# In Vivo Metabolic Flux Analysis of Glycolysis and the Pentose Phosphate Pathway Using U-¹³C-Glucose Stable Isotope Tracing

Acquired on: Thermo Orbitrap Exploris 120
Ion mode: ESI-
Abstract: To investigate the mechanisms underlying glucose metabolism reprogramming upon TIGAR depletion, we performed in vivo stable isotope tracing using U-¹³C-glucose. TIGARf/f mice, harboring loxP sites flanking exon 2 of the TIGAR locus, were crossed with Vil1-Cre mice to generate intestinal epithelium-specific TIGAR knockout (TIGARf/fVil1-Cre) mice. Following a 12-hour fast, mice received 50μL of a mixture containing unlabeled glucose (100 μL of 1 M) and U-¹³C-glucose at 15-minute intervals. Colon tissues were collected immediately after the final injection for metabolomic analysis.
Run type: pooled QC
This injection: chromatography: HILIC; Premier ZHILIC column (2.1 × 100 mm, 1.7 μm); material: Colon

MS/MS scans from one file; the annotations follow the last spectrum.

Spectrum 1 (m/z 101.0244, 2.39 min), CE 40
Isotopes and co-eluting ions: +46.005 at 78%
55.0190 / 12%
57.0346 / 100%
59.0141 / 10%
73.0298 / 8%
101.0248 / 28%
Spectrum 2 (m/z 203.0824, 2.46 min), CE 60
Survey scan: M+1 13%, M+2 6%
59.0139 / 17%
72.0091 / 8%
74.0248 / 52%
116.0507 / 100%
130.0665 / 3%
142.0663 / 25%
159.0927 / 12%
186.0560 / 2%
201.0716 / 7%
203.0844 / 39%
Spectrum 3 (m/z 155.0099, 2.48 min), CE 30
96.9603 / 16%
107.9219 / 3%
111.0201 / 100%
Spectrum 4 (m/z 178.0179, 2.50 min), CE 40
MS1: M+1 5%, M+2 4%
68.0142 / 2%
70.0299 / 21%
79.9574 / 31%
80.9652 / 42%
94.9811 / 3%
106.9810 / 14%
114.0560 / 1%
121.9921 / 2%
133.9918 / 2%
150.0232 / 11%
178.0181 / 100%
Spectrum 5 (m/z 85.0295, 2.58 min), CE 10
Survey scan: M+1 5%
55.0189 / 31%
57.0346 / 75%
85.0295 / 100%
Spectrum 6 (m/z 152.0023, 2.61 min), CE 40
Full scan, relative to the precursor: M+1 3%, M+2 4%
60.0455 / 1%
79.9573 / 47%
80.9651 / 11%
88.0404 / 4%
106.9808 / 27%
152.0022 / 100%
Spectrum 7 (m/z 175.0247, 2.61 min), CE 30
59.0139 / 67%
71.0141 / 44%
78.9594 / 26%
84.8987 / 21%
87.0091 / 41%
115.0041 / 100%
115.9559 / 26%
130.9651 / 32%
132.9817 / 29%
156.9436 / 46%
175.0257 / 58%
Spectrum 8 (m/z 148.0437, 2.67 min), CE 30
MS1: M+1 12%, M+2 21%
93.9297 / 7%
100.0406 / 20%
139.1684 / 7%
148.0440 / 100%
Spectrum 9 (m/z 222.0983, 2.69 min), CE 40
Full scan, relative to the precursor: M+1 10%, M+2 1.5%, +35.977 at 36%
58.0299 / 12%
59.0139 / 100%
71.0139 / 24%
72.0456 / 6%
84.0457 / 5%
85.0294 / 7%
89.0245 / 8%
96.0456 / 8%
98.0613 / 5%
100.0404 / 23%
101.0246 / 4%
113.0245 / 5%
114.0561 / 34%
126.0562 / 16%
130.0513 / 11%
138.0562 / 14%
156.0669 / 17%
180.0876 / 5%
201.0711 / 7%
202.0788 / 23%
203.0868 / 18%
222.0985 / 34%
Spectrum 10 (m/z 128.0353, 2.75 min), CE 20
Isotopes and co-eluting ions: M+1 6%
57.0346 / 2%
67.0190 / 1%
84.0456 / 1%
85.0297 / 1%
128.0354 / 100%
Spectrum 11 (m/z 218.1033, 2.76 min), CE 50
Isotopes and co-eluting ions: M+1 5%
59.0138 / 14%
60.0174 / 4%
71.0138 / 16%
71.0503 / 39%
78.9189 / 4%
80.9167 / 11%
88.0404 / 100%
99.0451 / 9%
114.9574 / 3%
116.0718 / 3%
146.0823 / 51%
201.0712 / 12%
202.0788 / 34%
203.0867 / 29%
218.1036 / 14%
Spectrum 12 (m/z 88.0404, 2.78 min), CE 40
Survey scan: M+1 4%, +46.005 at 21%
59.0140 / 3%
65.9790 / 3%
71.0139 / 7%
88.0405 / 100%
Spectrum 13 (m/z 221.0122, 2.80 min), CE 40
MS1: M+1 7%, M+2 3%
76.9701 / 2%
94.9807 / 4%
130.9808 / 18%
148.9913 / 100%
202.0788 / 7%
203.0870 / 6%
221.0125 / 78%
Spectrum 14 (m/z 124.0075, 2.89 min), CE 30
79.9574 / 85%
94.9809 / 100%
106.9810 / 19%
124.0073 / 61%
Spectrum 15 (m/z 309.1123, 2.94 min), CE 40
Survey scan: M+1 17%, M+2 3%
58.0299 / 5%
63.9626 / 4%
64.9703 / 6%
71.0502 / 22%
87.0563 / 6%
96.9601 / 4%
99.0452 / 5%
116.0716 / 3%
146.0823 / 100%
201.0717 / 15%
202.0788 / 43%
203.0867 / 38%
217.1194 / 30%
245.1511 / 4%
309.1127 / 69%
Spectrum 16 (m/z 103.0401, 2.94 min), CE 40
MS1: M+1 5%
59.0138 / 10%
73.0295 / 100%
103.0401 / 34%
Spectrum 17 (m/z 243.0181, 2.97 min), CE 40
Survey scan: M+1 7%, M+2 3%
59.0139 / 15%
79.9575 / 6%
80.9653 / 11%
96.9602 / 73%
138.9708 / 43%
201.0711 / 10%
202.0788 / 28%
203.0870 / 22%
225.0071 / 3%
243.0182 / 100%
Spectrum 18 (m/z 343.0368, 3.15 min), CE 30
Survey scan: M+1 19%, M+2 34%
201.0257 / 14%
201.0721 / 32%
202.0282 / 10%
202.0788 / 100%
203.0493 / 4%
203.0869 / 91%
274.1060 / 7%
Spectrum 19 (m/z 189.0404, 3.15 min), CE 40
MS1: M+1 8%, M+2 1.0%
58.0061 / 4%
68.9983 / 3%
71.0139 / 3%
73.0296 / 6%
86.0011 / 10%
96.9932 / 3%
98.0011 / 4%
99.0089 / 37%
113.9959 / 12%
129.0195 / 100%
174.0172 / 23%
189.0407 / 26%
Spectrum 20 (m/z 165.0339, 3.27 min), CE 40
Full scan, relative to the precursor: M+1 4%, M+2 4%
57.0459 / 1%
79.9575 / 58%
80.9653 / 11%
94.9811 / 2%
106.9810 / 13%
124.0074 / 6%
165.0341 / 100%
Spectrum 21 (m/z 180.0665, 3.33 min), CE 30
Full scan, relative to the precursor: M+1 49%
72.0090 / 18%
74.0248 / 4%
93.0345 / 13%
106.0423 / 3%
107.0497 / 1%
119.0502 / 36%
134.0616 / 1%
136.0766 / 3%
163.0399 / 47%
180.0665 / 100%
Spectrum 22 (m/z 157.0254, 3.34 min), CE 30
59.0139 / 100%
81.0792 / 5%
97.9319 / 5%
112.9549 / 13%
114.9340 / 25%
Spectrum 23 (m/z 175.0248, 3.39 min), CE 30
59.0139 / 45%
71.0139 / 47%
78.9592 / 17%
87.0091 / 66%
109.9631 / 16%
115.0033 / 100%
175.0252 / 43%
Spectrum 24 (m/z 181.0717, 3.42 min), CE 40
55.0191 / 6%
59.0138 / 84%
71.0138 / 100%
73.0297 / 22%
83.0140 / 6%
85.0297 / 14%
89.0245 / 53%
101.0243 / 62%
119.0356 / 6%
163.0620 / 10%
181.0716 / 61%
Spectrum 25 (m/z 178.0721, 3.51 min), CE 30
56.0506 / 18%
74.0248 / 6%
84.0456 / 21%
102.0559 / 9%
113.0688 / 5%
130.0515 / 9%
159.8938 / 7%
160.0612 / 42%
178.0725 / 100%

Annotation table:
1 (101.0244): The ion is C4H5O3-. Confidence 1.00.
Peaks:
  m/z 55.0190 C3H3O- (CH2O2 lost)
  m/z 57.0346 C3H5O- (CO2 lost)
  m/z 59.0141 C2H3O2- (C2H2O lost)
  m/z 73.0298 C3H5O2- (CO lost)
  m/z 101.0248 C4H5O3- precursor
2 (203.0824): Tryptophan, C11H12N2O2, [M-H]-, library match (level 2). SMILES NC(Cc1c[nH]c2ccccc12)C(=O)O. Compound class: Indoles and derivatives.
Peaks:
  m/z 72.0091 C2H2NO2- (C9H9N lost)
  m/z 74.0248 C2H4NO2- glycinate
  m/z 116.0507 C8H6N- from *c1c[nH]c2ccccc12
  m/z 130.0665 C9H8N- from *Cc1c[nH]c2ccccc12
  m/z 142.0663 C10H8N- (CH3NO2 lost)
  m/z 159.0927 C10H11N2- (CO2 lost)
  m/z 186.0560 C11H8NO2- (NH3 lost)
3 (155.0099): C5H3N2O4-; most likely C5H4N2O4 as [M-H]-. No structure assigned.
Possible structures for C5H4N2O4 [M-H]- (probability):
  36% Orotic acid, O=C(O)c1cc(O)nc(O)n1
  5% 2,4-dihydroxypyrimidine-5-carboxylic acid, O=C(O)c1c[nH]c(=O)[nH]c1=O
  59% something else
Peaks:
  m/z 111.0201 C4H3N2O2- (CO2 lost)
4 (178.0179): C5H8NO4S-; most likely C5H9NO4S as [M-H]-. No structure assigned. Likely class: Organic sulfonic acids and derivatives. Confidence 0.98.
Possible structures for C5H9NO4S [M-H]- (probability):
  16% O=CC=CNCCS(=O)(=O)O (in silico)
  6% 2-(prop-2-enoylamino)ethanesulfonic acid, C=CC(=O)NCCS(=O)(=O)O
  4% C=CN(C=O)CCS(=O)(=O)O (in silico)
  74% something else
Peaks:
  m/z 70.0299 C3H4NO- (C2H4O3S lost)
  m/z 80.9652 HO3S- (C5H7NO lost)
  m/z 94.9811 CH3O3S- (C4H5NO lost)
  m/z 106.9810 C2H3O3S- (C3H5NO lost)
  m/z 121.9921 C2H4NO3S- (C3H4O lost)
  m/z 133.9918 C3H4NO3S- (C2H4O lost)
  m/z 150.0232 C4H8NO3S- (CO lost)
  m/z 178.0181 C5H8NO4S- precursor
5 (85.0295): C4H5O2-; most likely C4H6O2 as [M-H]-. No structure assigned.
Possible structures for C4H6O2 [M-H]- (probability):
  33% Methacrylic acid, C=C(C)C(=O)O
  14% Crotonic acid, CC=CC(=O)O
  53% something else
Peaks:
  m/z 55.0189 C3H3O- (CH2O lost)
  m/z 57.0346 C3H5O- (CO lost)
  m/z 85.0295 C4H5O2- precursor
6 (152.0023): C3H6NO4S-; most likely C3H7NO4S as [M-H]-. No structure assigned. Likely class: Organic sulfonic acids and derivatives. Confidence 1.00.
Possible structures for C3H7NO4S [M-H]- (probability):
  19% 2-formamidoethanesulfonic acid, O=CNCCS(=O)(=O)O (in silico)
  81% something else
Peaks:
  m/z 80.9651 HO3S- (C3H5NO lost)
  m/z 88.0404 C3H6NO2- (O2S lost)
  m/z 106.9808 C2H3O3S- (CH3NO lost)
  m/z 152.0022 C3H6NO4S- precursor
7 (175.0247): The ion is C6H7O6-.
Peaks:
  m/z 59.0139 C2H3O2- (C4H4O4 lost)
  m/z 71.0141 C3H3O2- (C3H4O4 lost)
  m/z 87.0091 C3H3O3- (C3H4O3 lost)
  m/z 115.0041 C4H3O4- (C2H4O2 lost)
  m/z 175.0257 C6H7O6- precursor
8 (148.0437): C5H10NO2S-; most likely C5H11NO2S as [M-H]-. No structure assigned.
Possible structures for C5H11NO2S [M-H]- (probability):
  36% Methionine, CSCCC(N)C(=O)O
  64% something else
Peaks:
  m/z 100.0406 C4H6NO2- (CH4S lost)
  m/z 148.0440 C5H10NO2S- precursor
9 (222.0983): The ion is C8H16NO6-. Likely class: Organooxygen compounds. Confidence 1.00.
Peaks:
  m/z 58.0299 C2H4NO- (C6H12O5 lost)
  m/z 59.0139 C2H3O2- (C6H13NO4 lost)
  m/z 71.0139 C3H3O2- (C5H13NO4 lost)
  m/z 72.0456 C3H6NO- (C5H10O5 lost)
  m/z 84.0457 C4H6NO- (C4H10O5 lost)
  m/z 85.0294 C4H5O2- (C4H11NO4 lost)
  m/z 89.0245 C3H5O3- (C5H11NO3 lost)
  m/z 96.0456 C5H6NO- (C3H10O5 lost)
  m/z 98.0613 C5H8NO- (C3H8O5 lost)
  m/z 100.0404 C4H6NO2- (C4H10O4 lost)
  m/z 101.0246 C4H5O3- (C4H11NO3 lost)
  m/z 113.0245 C5H5O3- (C3H11NO3 lost)
  m/z 114.0561 C5H8NO2- (C3H8O4 lost)
  m/z 126.0562 C6H8NO2- (C2H8O4 lost)
  m/z 130.0513 C5H8NO3- (C3H8O3 lost)
  m/z 138.0562 C7H8NO2- (CH8O4 lost)
  m/z 156.0669 C7H10NO3- (CH6O3 lost)
  m/z 180.0876 C6H14NO5- (C2H2O lost)
  m/z 222.0985 C8H16NO6- precursor
10 (128.0353): The ion is C5H6NO3-. Confidence 0.99.
Peaks:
  m/z 57.0346 C3H5O- (C2HNO2 lost)
  m/z 67.0190 C4H3O- (CH3NO2 lost)
  m/z 84.0456 C4H6NO- (CO2 lost)
  m/z 85.0297 C4H5O2- (HNCO lost)
  m/z 128.0354 C5H6NO3- precursor
11 (218.1033): C9H16NO5-; most likely C9H17NO5 as [M-H]-. No structure assigned. Confidence 0.98.
Possible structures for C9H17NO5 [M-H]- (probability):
  30% pantothenic acid, CC(C)(CO)C(O)C(=O)NCCC(=O)O
  4% CC(C)(CO)C(O)C(=O)OCCC(N)=O
  66% something else
Peaks:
  m/z 59.0138 C2H3O2- (C7H13NO3 lost)
  m/z 71.0138 C3H3O2- (C6H13NO3 lost)
  m/z 71.0503 C4H7O- (C5H9NO4 lost)
  m/z 88.0404 C3H6NO2- (C6H10O3 lost)
  m/z 99.0451 C5H7O2- (C4H9NO3 lost)
  m/z 146.0823 C6H12NO3- (C3H4O2 lost)
  m/z 218.1036 C9H16NO5- precursor
12 (88.0404): C3H6NO2-; most likely C3H7NO2 as [M-H]-. No structure assigned.
Possible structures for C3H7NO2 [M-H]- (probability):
  8% Alanine, CC(N)C(=O)O
  7% 3-amino-2-hydroxypropanal, NCC(O)C=O (in silico)
  6% beta-Alanine, NCCC(=O)O
  79% something else
Peaks:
  m/z 59.0140 C2H3O2- (CH3N lost)
  m/z 71.0139 C3H3O2- (NH3 lost)
  m/z 88.0405 C3H6NO2- precursor
13 (221.0122): C7H9O6S- fits the precursor and fragments; [M-H]- of C7H10O6S. Structure not assigned.
Peaks:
  m/z 130.9808 C4H3O3S- (C3H6O3 lost)
  m/z 148.9913 C4H5O4S- (C3H4O2 lost)
  m/z 221.0125 C7H9O6S- precursor
14 (124.0075): Best structure, with high confidence: Taurine, NCCS(=O)(=O)O (C2H7NO3S, [M-H]-). Likely class: Organic sulfonic acids and derivatives. Confidence 0.92.
Possible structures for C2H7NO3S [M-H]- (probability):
  92% Taurine, NCCS(=O)(=O)O
  8% something else
Peaks:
  m/z 94.9809 CH3O3S- (CH3N lost)
  m/z 106.9810 C2H3O3S- (NH3 lost)
  m/z 124.0073 C2H6NO3S- precursor
15 (309.1123): Best formula C11H22N2O6S as [M-H]-; not identified further.
Peaks:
  m/z 58.0299 C2H4NO-
  m/z 64.9703 HO2S-
  m/z 71.0502 C4H7O-
  m/z 87.0563 C3H7N2O-
  m/z 96.9601 HO4S-
  m/z 99.0452 C5H7O2-
  m/z 146.0823 C6H12NO3- (C5H9NO3S lost)
  m/z 217.1194 C9H17N2O4- (C2H4O2S lost)
  m/z 309.1127 C11H21N2O6S- precursor
16 (103.0401): The ion is C4H7O3-. Confidence 1.00.
Peaks:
  m/z 59.0138 C2H3O2- (C2H4O lost)
  m/z 73.0295 C3H5O2- (CH2O lost)
  m/z 103.0401 C4H7O3- precursor
17 (243.0181): C6H11O8S-; most likely C6H12O8S as [M-H]-. No structure assigned.
Possible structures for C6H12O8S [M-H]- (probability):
  5% CC1OC(O)C(OS(=O)(=O)O)C(O)C1O (in silico)
  5% 2,3,4,5-tetrahydroxy-6-methyloxane-2-sulfonic acid, CC1OC(O)(S(=O)(=O)O)C(O)C(O)C1O
  3% CC(O)C(O)C(O)C(C=O)OS(=O)(=O)O (in silico)
  87% something else
Peaks:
  m/z 59.0139 C2H3O2- (C4H8O6S lost)
  m/z 80.9653 HO3S- (C6H10O5 lost)
  m/z 96.9602 HO4S- (C6H10O4 lost)
  m/z 138.9708 C2H3O5S- (C4H8O3 lost)
  m/z 243.0182 C6H11O8S- precursor
18 (343.0368): Unassigned.
19 (189.0404): The ion is C7H9O6-. Confidence 1.00.
Peaks:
  m/z 73.0296 C3H5O2- (C4H4O4 lost)
  m/z 99.0089 C4H3O3- (C3H6O3 lost)
  m/z 113.9959 C4H2O4-•
  m/z 129.0195 C5H5O4- (C2H4O2 lost)
  m/z 174.0172 C6H6O6-•
  m/z 189.0407 C7H9O6- precursor
20 (165.0339): C4H9N2O3S-; most likely C4H10N2O3S as [M-H]-. No structure assigned. Likely class: Organic sulfonic acids and derivatives. Confidence 0.94.
Possible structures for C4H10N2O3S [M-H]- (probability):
  15% CC(N)=NCCS(=O)(=O)O (in silico)
  5% NC=CNCCS(=O)(=O)O (in silico)
  80% something else
Peaks:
  m/z 80.9653 HO3S- (C4H8N2 lost)
  m/z 106.9810 C2H3O3S- (C2H6N2 lost)
  m/z 124.0074 C2H6NO3S- (C2H3N lost)
  m/z 165.0341 C4H9N2O3S- precursor
21 (180.0665): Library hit: Tyrosine; C9H11NO3; [M-H]-; NC(Cc1ccc(O)cc1)C(=O)O. Compound class: Organic acids and derivatives > Carboxylic acids and derivatives.
Peaks:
  m/z 72.0090 C2H2NO2- (C7H8O lost)
  m/z 74.0248 C2H4NO2- glycinate
  m/z 93.0345 C6H5O- from *c1ccc(O)cc1
  m/z 107.0497 C7H7O- from *Cc1ccc(O)cc1
  m/z 119.0502 C8H7O- (CH3NO2 lost)
  m/z 134.0616 C8H8NO- (CH2O2 lost)
  m/z 136.0766 C8H10NO- (CO2 lost)
  m/z 163.0399 C9H7O3- (NH3 lost)
  m/z 180.0665 C9H10NO3- precursor
22 (157.0254): C5H5N2O4-; most likely C5H6N2O4 as [M-H]-. No structure assigned. Confidence 0.91.
Peaks:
  m/z 59.0139 C2H3O2- (C3H2N2O2 lost)
23 (175.0248): The ion is C6H7O6-. Likely class: Dihydrofurans.
Peaks:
  m/z 59.0139 C2H3O2- (C4H4O4 lost)
  m/z 71.0139 C3H3O2- (C3H4O4 lost)
  m/z 87.0091 C3H3O3- (C3H4O3 lost)
  m/z 115.0033 C4H3O4- (C2H4O2 lost)
  m/z 175.0252 C6H7O6- precursor
24 (181.0717): Tentative: Mannitol (C6H14O6, [M-H]-), OCC(O)C(O)C(O)C(O)CO, or a close isomer. Belongs to Organooxygen compounds.
Peaks:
  m/z 59.0138 C2H3O2- (C4H10O4 lost)
  m/z 71.0138 C3H3O2- (C3H10O4 lost)
  m/z 73.0297 C3H5O2- (C3H8O4 lost)
  m/z 85.0297 C4H5O2- (C2H8O4 lost)
  m/z 89.0245 C3H5O3- (C3H8O3 lost)
  m/z 101.0243 C4H5O3- (C2H8O3 lost)
  m/z 119.0356 C4H7O4- (C2H6O2 lost)
  m/z 163.0620 C6H11O5- (H2O lost)
  m/z 181.0716 C6H13O6- precursor
25 (178.0721): The ion is C6H12NO5-.
Possible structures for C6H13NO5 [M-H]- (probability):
  29% Tricine, O=C(O)CNC(CO)(CO)CO
  3% 2-(2,3-dihydroxypropylamino)-3-hydroxypropanoic acid, O=C(O)C(CO)NCC(O)CO
  68% something else
Peaks:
  m/z 56.0506 C3H6N- (C3H6O5 lost)
  m/z 74.0248 C2H4NO2- (C4H8O3 lost)
  m/z 84.0456 C4H6NO- (C2H6O4 lost)
  m/z 102.0559 C4H8NO2- (C2H4O3 lost)
  m/z 130.0515 C5H8NO3- (CH4O2 lost)
  m/z 160.0612 C6H10NO4- (H2O lost)
  m/z 178.0725 C6H12NO5- precursor
